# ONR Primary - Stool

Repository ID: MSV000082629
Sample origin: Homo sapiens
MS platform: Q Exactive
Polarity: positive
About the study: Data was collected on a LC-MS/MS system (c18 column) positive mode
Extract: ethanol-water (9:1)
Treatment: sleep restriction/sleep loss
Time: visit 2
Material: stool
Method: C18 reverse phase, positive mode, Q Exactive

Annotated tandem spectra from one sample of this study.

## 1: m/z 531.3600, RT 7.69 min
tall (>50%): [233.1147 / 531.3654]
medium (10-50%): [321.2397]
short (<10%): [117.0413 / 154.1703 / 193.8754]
Not annotated.

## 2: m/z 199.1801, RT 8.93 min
tall (>50%): [74.0966 [C4H12N+] / 91.0543 [C7H7+]]
medium (10-50%): [100.0755 [C5H10NO+] / 117.9596 / 135.9708 / 199.1807 [C11H23N2O+ precursor]]
short (<10%): [83.0854 [C6H11+] / 92.0573 / 95.8873 / 107.8628 / 109.0728 / 109.9292 / 115.9641 / 168.8364]
Likely formula C11H22N2O ([M+H]+, ion C11H23N2O+). Likely class: Organic carbonic acids and derivatives.
Ranked candidates for C11H22N2O [M+H]+: 3-cyclohexyl-1,1-diethylurea, CCN(CC)C(=O)NC1CCCCC1: 0.38 | none of these: 0.62
